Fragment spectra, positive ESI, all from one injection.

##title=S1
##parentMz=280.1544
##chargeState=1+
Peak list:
picco 79.0548 int. 9 = C6H7+ / picco 99.0445 int. 12 = C5H7O2+ / picco 110.0602 int. 10 = C6H8NO+ / picco 120.0812 int. 48 = C8H10N+ / picco 134.0967 int. 13 = C9H12N+
picco 136.0754 int. 9 = C8H10NO+ / picco 139.0393 int. 12 = C7H7O3+ / picco 152.0716 int. 9 = C8H10NO2+ / picco 162.0228 int. 12 / picco 162.0920 int. 10 = C10H12NO+
picco 163.0871 int. 19 / picco 164.0705 int. 19 = C9H10NO2+ / picco 167.0704 int. 9 = C9H11O3+ / picco 176.1074 int. 9 = C11H14NO+ / picco 178.0859 int. 12 = C10H12NO2+
picco 188.0711 int. 10 / picco 190.0866 int. 9 = C11H12NO2+ / picco 192.1025 int. 16 = C11H14NO2+ / picco 194.1183 int. 23 = C11H16NO2+ / picco 206.0810 int. 15 = C11H12NO3+
picco 216.1023 int. 17 = C13H14NO2+ / picco 218.1183 int. 12 = C13H16NO2+ / picco 220.0614 int. 9 / picco 220.1344 int. 20 = C13H18NO2+ / picco 234.1129 int. 18 = C13H16NO3+
picco 234.1490 int. 33 = C14H20NO2+ / picco 244.0974 int. 10 / picco 244.1335 int. 11 = C15H18NO2+ / picco 248.0933 int. 18 / picco 252.1253 int. 9
picco 262.0712 int. 23 / picco 262.1050 int. 47 / picco 262.1462 int. 19 / picco 263.1016 int. 22 / picco 263.1349 int. 9
picco 280.1551 int. 1000 = C15H22NO4+ (precursor)
ID: The ion is C15H22NO4+. Estimated probability 1.00. RT = 99 s

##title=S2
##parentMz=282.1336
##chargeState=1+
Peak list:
picco 83.0497 int. 28 = C5H7O+ / picco 105.0705 int. 30 = C8H9+ / picco 107.0858 int. 36 = C8H11+ / picco 109.0648 int. 23 = C7H9O+ / picco 126.0549 int. 24 = C6H8NO2+
picco 134.0962 int. 21 = C9H12N+ / picco 148.0760 int. 24 = C9H10NO+ / picco 149.0964 int. 85 = C10H13O+ / picco 151.0754 int. 93 = C9H11O2+ / picco 160.0757 int. 42 = C10H10NO+
picco 164.1071 int. 22 = C10H14NO+ / picco 176.1074 int. 29 = C11H14NO+ / picco 178.0863 int. 128 = C10H12NO2+ / picco 190.0866 int. 32 = C11H12NO2+ / picco 190.1229 int. 24 = C12H16NO+
picco 191.1066 int. 65 = C12H15O2+ / picco 194.1169 int. 109 / picco 206.0808 int. 24 = C11H12NO3+ / picco 215.0549 int. 28 / picco 218.0807 int. 31
picco 218.1172 int. 41 / picco 220.0973 int. 30 = C12H14NO3+ / picco 222.1127 int. 31 = C12H16NO3+ / picco 222.1483 int. 25 / picco 224.0918 int. 148 = C11H14NO4+
picco 236.0915 int. 43 = C12H14NO4+ / picco 236.1280 int. 315 = C13H18NO3+ / picco 237.1238 int. 48 / picco 240.1232 int. 69 = C12H18NO4+ / picco 246.0757 int. 42
picco 264.0504 int. 25 / picco 264.0870 int. 92 / picco 264.1212 int. 92 / picco 264.1599 int. 37 / picco 265.1186 int. 49
picco 282.1343 int. 1000 = C14H20NO5+ (precursor)
ID: Likely formula C14H19NO5 ([M+H]+, ion C14H20NO5+). Estimated probability 0.91. RT = 102 s.
Possible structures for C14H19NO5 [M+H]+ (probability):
CC(=O)C=CC=C(C)C1CNC(C(=O)O)C1CC(=O)O (in silico), p=0.22
other, p=0.78

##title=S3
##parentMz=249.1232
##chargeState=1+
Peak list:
picco 91.0549 int. 12 = C7H7+ / picco 95.0499 int. 14 = C6H7O+ / picco 105.0706 int. 15 = C8H9+ / picco 107.0865 int. 14 = C8H11+ / picco 119.0861 int. 12
picco 133.1011 int. 12 / picco 144.0809 int. 19 = C10H10N+ / picco 145.1011 int. 13 / picco 147.0811 int. 14 = C10H11O+ / picco 157.1012 int. 15 = C12H13+
picco 158.0966 int. 37 = C11H12N+ / picco 159.1173 int. 14 = C12H15+ / picco 160.0762 int. 11 / picco 161.0961 int. 15 = C11H13O+ / picco 170.0963 int. 12 = C12H12N+
picco 172.0987 int. 29 / picco 175.0876 int. 12 = C10H11N2O+ / picco 185.0954 int. 16 / picco 187.1233 int. 133 = C12H15N2+ / picco 189.0899 int. 13
picco 189.1280 int. 14 / picco 202.0866 int. 25 = C12H12NO2+ / picco 203.0832 int. 14 / picco 203.1181 int. 39 = C12H15N2O+ / picco 204.1024 int. 18 = C12H14NO2+
picco 205.1337 int. 31 = C12H17N2O+ / picco 213.1020 int. 18 = C13H13N2O+ / picco 216.0894 int. 12 / picco 221.1299 int. 12 / picco 231.0410 int. 33
picco 231.0794 int. 32 / picco 231.1133 int. 296 = C13H15N2O2+ / picco 231.1494 int. 51 / picco 232.0964 int. 23 / picco 232.1334 int. 27
picco 249.1242 int. 1000 = C13H17N2O3+ (precursor)
ID: The ion is C13H17N2O3+. Estimated probability 1.00. RT = 115 s

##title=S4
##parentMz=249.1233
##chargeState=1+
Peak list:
picco 83.0498 int. 13 = C5H7O+ / picco 93.0707 int. 12 / picco 109.0653 int. 12 / picco 119.0861 int. 15 = C9H11+ / picco 132.0812 int. 16 = C9H10N+
picco 133.0655 int. 13 = C9H9O+ / picco 144.0812 int. 42 = C10H10N+ / picco 145.1019 int. 14 / picco 147.0810 int. 13 = C10H11O+ / picco 157.1011 int. 13 = C12H13+
picco 158.0965 int. 107 = C11H12N+ / picco 159.1168 int. 13 = C12H15+ / picco 160.0762 int. 19 = C10H10NO+ / picco 161.0704 int. 15 / picco 161.0962 int. 17 = C11H13O+
picco 168.0656 int. 22 = C8H10NO3+ / picco 170.0963 int. 13 = C12H12N+ / picco 172.0997 int. 80 = C11H12N2+• / picco 175.0759 int. 15 = C11H11O2+ / picco 175.1125 int. 17 = C12H15O+
picco 176.1075 int. 12 = C11H14NO+ / picco 187.1232 int. 301 = C12H15N2+ / picco 202.0867 int. 69 = C12H12NO2+ / picco 203.1060 int. 22 / picco 203.1203 int. 17
picco 204.1022 int. 21 = C12H14NO2+ / picco 205.1351 int. 18 = C12H17N2O+ / picco 213.1034 int. 47 = C13H13N2O+ / picco 216.0905 int. 14 / picco 230.9462 int. 24
picco 231.0400 int. 22 / picco 231.0765 int. 30 / picco 231.1136 int. 294 = C13H15N2O2+ / picco 231.1492 int. 25 / picco 232.0980 int. 16 = C13H14NO3+
picco 249.1245 int. 1000 = C13H17N2O3+ (precursor)
ID: The ion is C13H17N2O3+. Estimated probability 1.00. RT = 97 s

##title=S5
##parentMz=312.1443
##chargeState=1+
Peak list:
picco 80.0503 int. 64 = C5H6N+ / picco 95.0861 int. 75 = C7H11+ / picco 110.0607 int. 50 = C6H8NO+ / picco 119.0858 int. 48 = C9H11+ / picco 133.1019 int. 77
picco 136.0761 int. 48 = C8H10NO+ / picco 152.0711 int. 62 = C8H10NO2+ / picco 161.0960 int. 100 = C11H13O+ / picco 175.0757 int. 49 = C11H11O2+ / picco 175.1121 int. 57 = C12H15O+
picco 180.0884 int. 155 / picco 193.1230 int. 92 = C12H17O2+ / picco 202.0872 int. 56 = C12H12NO2+ / picco 202.1234 int. 72 = C13H16NO+ / picco 203.1071 int. 106 = C13H15O2+
picco 204.1026 int. 49 = C12H14NO2+ / picco 206.0820 int. 89 = C11H12NO3+ / picco 220.0978 int. 50 = C12H14NO3+ / picco 220.1335 int. 83 = C13H18NO2+ / picco 230.1172 int. 46
picco 231.1031 int. 50 = C14H15O3+ / picco 248.0926 int. 112 = C13H14NO4+ / picco 248.1287 int. 124 = C14H18NO3+ / picco 250.1065 int. 49 / picco 252.1593 int. 66
picco 266.0999 int. 127 / picco 266.1391 int. 354 = C14H20NO4+ / picco 267.1332 int. 64 / picco 276.0882 int. 67 / picco 276.1243 int. 52 = C15H18NO4+
picco 294.0616 int. 61 / picco 294.0980 int. 258 / picco 294.1354 int. 159 = C15H20NO5+ / picco 294.1712 int. 81 / picco 295.1281 int. 158
picco 312.1461 int. 1000 = C15H22NO6+ (precursor)
ID: Likely formula C15H21NO6 ([M+H]+, ion C15H22NO6+). Estimated probability 0.94. RT = 98 s.
Possible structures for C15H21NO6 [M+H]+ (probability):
Domoic acid, CC(=CC=CC(C)C(=O)O)C1CNC(C(=O)O)C1CC(=O)O, p=0.11
other, p=0.89

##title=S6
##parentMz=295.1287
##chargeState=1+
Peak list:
picco 84.0448 int. 29 = C4H6NO+ / picco 95.0497 int. 33 = C6H7O+ / picco 105.0702 int. 32 = C8H9+ / picco 107.0860 int. 27 = C8H11+ / picco 120.0811 int. 409 = C8H10N+
picco 123.0798 int. 39 / picco 126.0555 int. 31 = C6H8NO2+ / picco 133.1015 int. 30 / picco 138.0913 int. 39 = C8H12NO+ / picco 145.1015 int. 27
picco 147.0807 int. 27 = C10H11O+ / picco 148.0607 int. 43 = C5H10NO4+ / picco 157.1013 int. 32 = C12H13+ / picco 159.1173 int. 29 = C12H15+ / picco 161.0964 int. 35 = C11H13O+
picco 175.0753 int. 31 = C11H11O2+ / picco 189.0911 int. 44 = C12H13O2+ / picco 190.0860 int. 29 = C11H12NO2+ / picco 203.0711 int. 27 = C12H11O3+ / picco 206.1176 int. 37 = C12H16NO2+
picco 217.0859 int. 26 = C13H13O3+ / picco 231.1129 int. 55 = C13H15N2O2+ / picco 232.0971 int. 76 = C13H14NO3+ / picco 233.1292 int. 55 = C13H17N2O2+ / picco 234.1116 int. 29
picco 249.1236 int. 86 = C13H17N2O3+ / picco 250.1078 int. 57 = C13H16NO4+ / picco 251.1045 int. 29 / picco 251.1402 int. 49 = C13H19N2O3+ / picco 259.1102 int. 64
picco 260.0914 int. 35 / picco 277.0836 int. 64 / picco 277.1184 int. 427 = C14H17N2O4+ / picco 277.1527 int. 51 / picco 278.1014 int. 81
picco 295.1298 int. 1000 = C14H19N2O5+ (precursor)
ID: The ion is C14H19N2O5+. Estimated probability 1.00. RT = 107 s

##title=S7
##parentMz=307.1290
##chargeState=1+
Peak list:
picco 85.0289 int. 14 = C4H5O2+ / picco 109.0656 int. 15 = C7H9O+ / picco 122.0602 int. 12 = C7H8NO+ / picco 125.0598 int. 18 = C7H9O2+ / picco 133.1010 int. 13
picco 135.0811 int. 15 = C9H11O+ / picco 137.0601 int. 12 = C8H9O2+ / picco 143.0851 int. 12 = C11H11+ / picco 145.1013 int. 20 / picco 148.0753 int. 14 = C9H10NO+
picco 157.1016 int. 15 = C12H13+ / picco 159.0804 int. 12 = C11H11O+ / picco 161.0961 int. 14 = C11H13O+ / picco 171.1167 int. 16 = C13H15+ / picco 173.0955 int. 15
picco 187.1117 int. 17 = C13H15O+ / picco 188.1068 int. 12 = C12H14NO+ / picco 201.1277 int. 12 = C14H17O+ / picco 205.1224 int. 13 = C13H17O2+ / picco 215.1069 int. 16 = C14H15O2+
picco 243.1149 int. 20 / picco 243.1376 int. 15 / picco 245.1293 int. 52 = C14H17N2O2+ / picco 247.1100 int. 13 / picco 261.0856 int. 14
picco 261.1228 int. 52 / picco 263.1042 int. 15 = C13H15N2O4+ / picco 263.1397 int. 37 = C14H19N2O3+ / picco 271.1068 int. 28 / picco 272.0913 int. 14
picco 279.1330 int. 15 / picco 289.0808 int. 35 / picco 289.1184 int. 240 = C15H17N2O4+ / picco 289.1533 int. 26 / picco 290.1035 int. 23 = C15H16NO5+
picco 307.1297 int. 1000 = C15H19N2O5+ (precursor)
ID: The ion is C15H19N2O5+. Estimated probability 1.00. RT = 107 s

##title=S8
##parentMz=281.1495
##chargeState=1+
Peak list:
picco 105.0703 int. 18 = C8H9+ / picco 107.0861 int. 16 = C8H11+ / picco 119.0858 int. 24 = C9H11+ / picco 122.0716 int. 23 / picco 123.0794 int. 57
picco 124.0760 int. 26 = C7H10NO+ / picco 133.1015 int. 16 / picco 136.0619 int. 18 = C4H10NO4+ / picco 136.0760 int. 33 = C8H10NO+ / picco 138.0553 int. 16 = C7H8NO2+
picco 145.0657 int. 14 = C10H9O+ / picco 147.0809 int. 27 = C10H11O+ / picco 147.1168 int. 15 = C11H15+ / picco 175.0759 int. 20 = C11H11O2+ / picco 175.1116 int. 17 = C12H15O+
picco 176.1073 int. 19 = C11H14NO+ / picco 189.0910 int. 21 = C12H13O2+ / picco 192.1023 int. 21 = C11H14NO2+ / picco 218.0821 int. 28 = C12H12NO3+ / picco 218.1181 int. 15 = C13H16NO2+
picco 219.1134 int. 27 = C12H15N2O2+ / picco 219.1492 int. 18 = C13H19N2O+ / picco 221.0953 int. 32 / picco 235.0713 int. 15 / picco 235.1122 int. 45
picco 235.1455 int. 23 = C13H19N2O2+ / picco 236.0920 int. 30 = C12H14NO4+ / picco 236.1290 int. 21 = C13H18NO3+ / picco 237.1235 int. 17 = C12H17N2O3+ / picco 245.0916 int. 21
picco 245.1289 int. 196 = C14H17N2O2+ / picco 263.0669 int. 20 / picco 263.1032 int. 112 / picco 263.1394 int. 270 = C14H19N2O3+ / picco 264.1245 int. 28 = C14H18NO4+
picco 281.1512 int. 1000 = C14H21N2O4+ (precursor)
ID: The ion is C14H21N2O4+. Estimated probability 0.95. RT = 113 s

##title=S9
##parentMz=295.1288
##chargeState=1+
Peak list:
picco 84.0814 int. 33 = C5H10N+ / picco 86.0970 int. 26 = C5H12N+ / picco 91.0550 int. 30 = C7H7+ / picco 93.0704 int. 28 = C7H9+ / picco 105.0707 int. 25 = C8H9+
picco 111.0446 int. 27 = C6H7O2+ / picco 119.0859 int. 26 = C9H11+ / picco 120.0811 int. 118 = C8H10N+ / picco 123.0800 int. 41 = C8H11O+ / picco 126.0557 int. 29 = C6H8NO2+
picco 137.0958 int. 28 = C9H13O+ / picco 145.1018 int. 38 / picco 161.0959 int. 43 = C11H13O+ / picco 164.0710 int. 28 = C9H10NO2+ / picco 175.0750 int. 31 = C11H11O2+
picco 175.1120 int. 29 = C12H15O+ / picco 189.0903 int. 29 / picco 203.1068 int. 30 = C13H15O2+ / picco 204.1019 int. 26 = C12H14NO2+ / picco 206.0822 int. 32 = C11H12NO3+
picco 206.1178 int. 34 = C12H16NO2+ / picco 231.1126 int. 72 = C13H15N2O2+ / picco 231.1378 int. 29 / picco 232.0967 int. 34 = C13H14NO3+ / picco 233.1287 int. 51 = C13H17N2O2+
picco 234.1127 int. 37 = C13H16NO3+ / picco 249.0877 int. 25 = C12H13N2O4+ / picco 249.1234 int. 90 = C13H17N2O3+ / picco 250.1081 int. 44 = C13H16NO4+ / picco 251.1397 int. 39 = C13H19N2O3+
picco 259.1078 int. 60 = C14H15N2O3+ / picco 277.0826 int. 69 / picco 277.1185 int. 325 = C14H17N2O4+ / picco 277.1498 int. 42 / picco 278.1033 int. 87 = C14H16NO5+
picco 295.1299 int. 1000 = C14H19N2O5+ (precursor)
ID: The ion is C14H19N2O5+. Estimated probability 1.00. RT = 94 s

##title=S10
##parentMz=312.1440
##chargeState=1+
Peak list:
picco 80.0500 int. 69 = C5H6N+ / picco 95.0861 int. 84 = C7H11+ / picco 105.0704 int. 50 = C8H9+ / picco 110.0607 int. 50 = C6H8NO+ / picco 124.0760 int. 55 = C7H10NO+
picco 126.0554 int. 91 = C6H8NO2+ / picco 133.1015 int. 80 / picco 136.0756 int. 51 = C8H10NO+ / picco 137.0792 int. 53 / picco 161.0962 int. 127 = C11H13O+
picco 175.1118 int. 109 = C12H15O+ / picco 177.0917 int. 70 = C11H13O2+ / picco 180.0882 int. 480 = C6H14NO5+ / picco 193.1223 int. 101 = C12H17O2+ / picco 202.1233 int. 86 = C13H16NO+
picco 203.1069 int. 73 = C13H15O2+ / picco 204.1013 int. 48 / picco 206.0813 int. 51 = C11H12NO3+ / picco 220.0973 int. 67 = C12H14NO3+ / picco 220.1336 int. 77 = C13H18NO2+
picco 230.0818 int. 50 = C13H12NO3+ / picco 230.1185 int. 58 = C14H16NO2+ / picco 248.0911 int. 100 / picco 248.1286 int. 142 = C14H18NO3+ / picco 250.1072 int. 49
picco 252.0868 int. 46 = C12H14NO5+ / picco 266.1006 int. 121 / picco 266.1392 int. 384 = C14H20NO4+ / picco 267.1346 int. 85 / picco 276.0877 int. 113
picco 276.1246 int. 66 = C15H18NO4+ / picco 294.0977 int. 239 / picco 294.1353 int. 150 = C15H20NO5+ / picco 294.1712 int. 74 / picco 295.1285 int. 152
picco 312.1452 int. 1000 = C15H22NO6+ (precursor)
ID: Likely formula C15H21NO6 ([M+H]+, ion C15H22NO6+). Estimated probability 0.94. RT = 114 s.
Possible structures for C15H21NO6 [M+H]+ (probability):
Domoic acid, CC(=CC=CC(C)C(=O)O)C1CNC(C(=O)O)C1CC(=O)O, p=0.11
other, p=0.89

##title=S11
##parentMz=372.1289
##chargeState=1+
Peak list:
picco 85.0292 int. 118 = C4H5O2+ / picco 95.0499 int. 107 = C6H7O+ / picco 111.0447 int. 117 = C6H7O2+ / picco 159.0805 int. 118 = C11H11O+ / picco 173.0962 int. 109 = C12H13O+
picco 175.0751 int. 119 = C11H11O2+ / picco 189.0912 int. 117 = C12H13O2+ / picco 201.0914 int. 161 = C13H13O2+ / picco 203.0703 int. 165 = C12H11O3+ / picco 217.0861 int. 197 = C13H13O3+
picco 227.0710 int. 135 = C14H11O3+ / picco 227.1079 int. 114 = C15H15O2+ / picco 229.0851 int. 240 / picco 229.1236 int. 134 = C15H17O2+ / picco 235.0969 int. 107 = C13H15O4+
picco 245.0813 int. 202 = C14H13O4+ / picco 245.1176 int. 143 = C15H17O3+ / picco 263.0921 int. 198 = C14H15O5+ / picco 273.0765 int. 215 = C15H13O5+ / picco 273.1102 int. 240
picco 290.1051 int. 132 / picco 291.0871 int. 470 = C15H15O6+ / picco 291.1232 int. 233 / picco 301.0732 int. 115 / picco 301.1075 int. 224
picco 308.1139 int. 208 = C15H18NO6+ / picco 309.0984 int. 354 = C15H17O7+ / picco 309.1326 int. 106 / picco 319.0816 int. 431 = C16H15O7+ / picco 319.1192 int. 369
picco 336.1078 int. 263 / picco 337.0931 int. 1000 = C16H17O8+ / picco 337.1296 int. 370 / picco 354.1154 int. 307 / picco 355.1005 int. 508
picco 355.1423 int. 204
ID: The ion is C16H22NO9+. Estimated probability 1.00. RT = 116 s

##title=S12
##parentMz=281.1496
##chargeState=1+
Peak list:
picco 107.0861 int. 17 = C8H11+ / picco 109.0654 int. 21 = C7H9O+ / picco 111.0446 int. 16 = C6H7O2+ / picco 119.0859 int. 17 = C9H11+ / picco 121.1012 int. 15
picco 122.0720 int. 15 / picco 123.0796 int. 38 / picco 133.1014 int. 17 / picco 136.0760 int. 25 = C8H10NO+ / picco 147.0809 int. 23 = C10H11O+
picco 152.0703 int. 17 = C8H10NO2+ / picco 161.0965 int. 19 = C11H13O+ / picco 163.0747 int. 16 / picco 165.0907 int. 16 = C10H13O2+ / picco 173.0956 int. 14
picco 175.0753 int. 20 = C11H11O2+ / picco 175.1120 int. 17 = C12H15O+ / picco 189.0901 int. 17 / picco 192.1020 int. 17 = C11H14NO2+ / picco 203.0695 int. 17
picco 217.1210 int. 18 / picco 218.0819 int. 19 = C12H12NO3+ / picco 219.1138 int. 20 = C12H15N2O2+ / picco 220.0972 int. 16 = C12H14NO3+ / picco 221.0925 int. 23 = C11H13N2O3+
picco 235.1081 int. 51 = C12H15N2O3+ / picco 236.0918 int. 25 = C12H14NO4+ / picco 236.1277 int. 19 / picco 237.1242 int. 18 = C12H17N2O3+ / picco 245.1289 int. 178 = C14H17N2O2+
picco 263.0685 int. 16 / picco 263.1034 int. 115 / picco 263.1394 int. 183 = C14H19N2O3+ / picco 264.0877 int. 34 / picco 264.1249 int. 20
picco 281.1513 int. 1000 = C14H21N2O4+ (precursor)
ID: The ion is C14H21N2O4+. Estimated probability 0.95. RT = 106 s

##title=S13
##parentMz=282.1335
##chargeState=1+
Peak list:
picco 80.0506 int. 19 = C5H6N+ / picco 93.0708 int. 19 = C7H9+ / picco 105.0709 int. 31 = C8H9+ / picco 107.0865 int. 30 = C8H11+ / picco 111.0816 int. 21 = C7H11O+
picco 132.0814 int. 25 = C9H10N+ / picco 147.0807 int. 20 = C10H11O+ / picco 149.0961 int. 84 = C10H13O+ / picco 151.0755 int. 104 = C9H11O2+ / picco 160.0768 int. 24 = C10H10NO+
picco 170.0816 int. 24 = C8H12NO3+ / picco 176.1082 int. 34 = C11H14NO+ / picco 178.0863 int. 142 = C10H12NO2+ / picco 190.0870 int. 20 = C11H12NO2+ / picco 190.1238 int. 20 = C12H16NO+
picco 191.1060 int. 48 / picco 192.1024 int. 19 = C11H14NO2+ / picco 194.1179 int. 105 = C11H16NO2+ / picco 206.0823 int. 19 = C11H12NO3+ / picco 218.0822 int. 24 = C12H12NO3+
picco 218.1191 int. 29 = C13H16NO2+ / picco 220.0979 int. 24 = C12H14NO3+ / picco 222.1124 int. 45 = C12H16NO3+ / picco 222.1495 int. 21 / picco 224.0918 int. 103 = C11H14NO4+
picco 236.0921 int. 33 = C12H14NO4+ / picco 236.1281 int. 319 = C13H18NO3+ / picco 236.1667 int. 20 / picco 237.1251 int. 24 / picco 240.1230 int. 57 = C12H18NO4+
picco 246.1325 int. 27 / picco 264.0845 int. 62 / picco 264.1254 int. 50 / picco 264.1635 int. 38 / picco 265.1197 int. 33
picco 282.1356 int. 1000 = C14H20NO5+ (precursor)
ID: Likely formula C14H19NO5 ([M+H]+, ion C14H20NO5+). Estimated probability 0.93. RT = 108 s.
Possible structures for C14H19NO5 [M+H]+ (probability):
CC(=O)C=CC=C(C)C1CNC(C(=O)O)C1CC(=O)O (in silico), p=0.22
other, p=0.78

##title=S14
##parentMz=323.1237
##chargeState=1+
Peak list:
picco 111.0445 int. 25 = C6H7O2+ / picco 122.0602 int. 48 = C7H8NO+ / picco 124.0760 int. 25 = C7H10NO+ / picco 131.0856 int. 27 = C10H11+ / picco 136.0760 int. 24 = C8H10NO+
picco 143.0853 int. 24 = C11H11+ / picco 145.1017 int. 30 / picco 147.0807 int. 35 = C10H11O+ / picco 159.0800 int. 24 = C11H11O+ / picco 173.0963 int. 24 = C12H13O+
picco 175.1123 int. 25 = C12H15O+ / picco 190.0862 int. 25 = C11H12NO2+ / picco 191.1067 int. 26 = C12H15O2+ / picco 216.1023 int. 43 = C13H14NO2+ / picco 218.0818 int. 28 = C12H12NO3+
picco 232.0979 int. 31 = C13H14NO3+ / picco 233.1293 int. 53 = C13H17N2O2+ / picco 234.1129 int. 28 = C13H16NO3+ / picco 242.0812 int. 27 = C14H12NO3+ / picco 243.1139 int. 53 = C14H15N2O2+
picco 259.1093 int. 59 = C14H15N2O3+ / picco 260.0918 int. 46 = C14H14NO4+ / picco 261.1239 int. 131 = C14H17N2O3+ / picco 263.1032 int. 59 = C13H15N2O4+ / picco 277.1185 int. 122 = C14H17N2O4+
picco 278.1031 int. 44 = C14H16NO5+ / picco 279.1346 int. 26 = C14H19N2O4+ / picco 287.1021 int. 54 / picco 287.1318 int. 25 / picco 288.0887 int. 25
picco 291.0992 int. 26 = C14H15N2O5+ / picco 305.0744 int. 28 / picco 305.1134 int. 312 = C15H17N2O5+ / picco 305.1500 int. 87 / picco 306.0990 int. 63 = C15H16NO6+
picco 323.1245 int. 1000 = C15H19N2O6+ (precursor)
ID: The ion is C15H19N2O6+. Estimated probability 0.99. RT = 115 s

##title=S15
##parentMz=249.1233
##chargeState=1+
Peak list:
picco 120.0814 int. 14 / picco 132.0809 int. 19 / picco 144.0808 int. 121 = C10H10N+ / picco 158.0964 int. 186 = C11H12N+ / picco 160.0759 int. 32 = C10H10NO+
picco 168.0658 int. 15 / picco 170.0963 int. 25 = C12H12N+ / picco 172.0996 int. 153 = C11H12N2+• / picco 184.0755 int. 12 / picco 187.1230 int. 577 = C12H15N2+
picco 202.0863 int. 134 = C12H12NO2+ / picco 203.1182 int. 18 / picco 213.1023 int. 95 = C13H13N2O+ / picco 216.0897 int. 20 / picco 231.0759 int. 15
picco 231.1131 int. 307 = C13H15N2O2+ / picco 231.1474 int. 24 / picco 232.0970 int. 14 / picco 249.1234 int. 1000 = C13H17N2O3+ (precursor)
ID: Likely formula C13H16N2O3 ([M+H]+, ion C13H17N2O3+). Estimated probability 0.91. RT = 109 s

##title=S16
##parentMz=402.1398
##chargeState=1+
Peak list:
picco 173.0960 int. 149 = C12H13O+ / picco 175.0754 int. 145 = C11H11O2+ / picco 189.0910 int. 108 = C12H13O2+ / picco 205.0859 int. 110 = C12H13O3+ / picco 213.0917 int. 135 = C14H13O2+
picco 215.1071 int. 149 = C14H15O2+ / picco 217.0857 int. 128 = C13H13O3+ / picco 229.0867 int. 170 = C14H13O3+ / picco 231.0656 int. 122 / picco 231.1017 int. 178 = C14H15O3+
picco 233.0810 int. 130 = C13H13O4+ / picco 241.0861 int. 116 = C15H13O3+ / picco 243.1031 int. 123 = C15H15O3+ / picco 247.0968 int. 134 = C14H15O4+ / picco 257.0809 int. 211 = C15H13O4+
picco 259.0975 int. 153 = C15H15O4+ / picco 261.0751 int. 120 / picco 275.0922 int. 281 = C15H15O5+ / picco 285.0767 int. 209 = C16H13O5+ / picco 285.1101 int. 109
picco 293.1022 int. 124 = C15H17O6+ / picco 303.0869 int. 459 = C16H15O6+ / picco 303.1231 int. 188 / picco 307.0823 int. 142 = C15H15O7+ / picco 321.0974 int. 586 = C16H17O7+
picco 331.0815 int. 303 = C17H15O7+ / picco 331.1181 int. 210 / picco 339.0704 int. 112 / picco 339.1086 int. 458 = C16H19O8+ / picco 349.0924 int. 628 = C17H17O8+
picco 349.1296 int. 322 / picco 367.0654 int. 172 / picco 367.1027 int. 1000 = C17H19O9+ / picco 367.1414 int. 160 / picco 385.0745 int. 122
picco 385.1133 int. 481 = C17H21O10+
ID: Likely formula C17H20O10 ([M+NH4]+, ion C17H24NO10+). Estimated probability 0.98. RT = 102 s

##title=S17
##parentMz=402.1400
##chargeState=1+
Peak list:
picco 159.0807 int. 113 = C11H11O+ / picco 173.0968 int. 124 = C12H13O+ / picco 203.0705 int. 110 = C12H11O3+ / picco 203.1076 int. 128 = C13H15O2+ / picco 213.0914 int. 144 = C14H13O2+
picco 215.0717 int. 154 = C13H11O3+ / picco 215.1064 int. 129 = C14H15O2+ / picco 217.0870 int. 135 = C13H13O3+ / picco 229.0863 int. 175 = C14H13O3+ / picco 231.1028 int. 133 = C14H15O3+
picco 233.0816 int. 127 = C13H13O4+ / picco 247.0974 int. 177 = C14H15O4+ / picco 257.0811 int. 277 = C15H13O4+ / picco 257.1177 int. 115 = C16H17O3+ / picco 259.0974 int. 171 = C15H15O4+
picco 259.1304 int. 138 / picco 261.0771 int. 114 = C14H13O5+ / picco 275.0920 int. 316 = C15H15O5+ / picco 277.1085 int. 143 = C15H17O5+ / picco 279.0859 int. 117
picco 285.0767 int. 192 = C16H13O5+ / picco 285.1127 int. 127 / picco 293.1020 int. 197 = C15H17O6+ / picco 303.0867 int. 406 = C16H15O6+ / picco 303.1231 int. 225
picco 321.0605 int. 124 / picco 321.0974 int. 625 = C16H17O7+ / picco 321.1335 int. 167 / picco 331.0817 int. 304 = C17H15O7+ / picco 331.1183 int. 198
picco 339.1084 int. 442 = C16H19O8+ / picco 349.0927 int. 597 = C17H17O8+ / picco 349.1294 int. 277 / picco 367.1035 int. 1000 = C17H19O9+ / picco 367.1400 int. 198
picco 385.1127 int. 501
ID: Likely formula C17H20O10 ([M+NH4]+, ion C17H24NO10+). Estimated probability 0.93. RT = 116 s

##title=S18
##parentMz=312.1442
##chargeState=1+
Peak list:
picco 80.0499 int. 54 = C5H6N+ / picco 88.0397 int. 60 = C3H6NO2+ / picco 95.0496 int. 59 = C6H7O+ / picco 95.0859 int. 94 = C7H11+ / picco 98.0968 int. 59 = C6H12N+
picco 119.0859 int. 71 = C9H11+ / picco 124.0760 int. 59 = C7H10NO+ / picco 126.0550 int. 90 = C6H8NO2+ / picco 133.1016 int. 81 / picco 147.0808 int. 65 = C10H11O+
picco 152.0700 int. 54 / picco 161.0963 int. 136 = C11H13O+ / picco 175.1119 int. 93 = C12H15O+ / picco 180.0879 int. 291 = C6H14NO5+ / picco 193.1224 int. 80 = C12H17O2+
picco 202.1234 int. 76 = C13H16NO+ / picco 203.1073 int. 119 = C13H15O2+ / picco 206.0811 int. 52 = C11H12NO3+ / picco 220.0985 int. 61 = C12H14NO3+ / picco 220.1336 int. 95 = C13H18NO2+
picco 230.1178 int. 63 = C14H16NO2+ / picco 234.1126 int. 53 = C13H16NO3+ / picco 248.0927 int. 127 = C13H14NO4+ / picco 248.1269 int. 187 / picco 252.1586 int. 66
picco 266.1029 int. 119 = C13H16NO5+ / picco 266.1389 int. 376 = C14H20NO4+ / picco 267.1342 int. 100 / picco 276.0852 int. 132 / picco 276.1250 int. 79
picco 277.1436 int. 61 / picco 294.0983 int. 218 / picco 294.1359 int. 115 / picco 295.0926 int. 82 / picco 295.1286 int. 197
picco 312.1459 int. 1000 = C15H22NO6+ (precursor)
ID: Likely formula C15H21NO6 ([M+H]+, ion C15H22NO6+). Estimated probability 0.95. RT = 105 s.
Possible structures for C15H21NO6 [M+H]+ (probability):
Domoic acid, CC(=CC=CC(C)C(=O)O)C1CNC(C(=O)O)C1CC(=O)O, p=0.11
other, p=0.89

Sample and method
Source given for the study: environmental samples
Instrument: Q Exactive
Preparation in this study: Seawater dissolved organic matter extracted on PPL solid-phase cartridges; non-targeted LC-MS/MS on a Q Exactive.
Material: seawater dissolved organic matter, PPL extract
Extract: PPL solid-phase extraction
Setting: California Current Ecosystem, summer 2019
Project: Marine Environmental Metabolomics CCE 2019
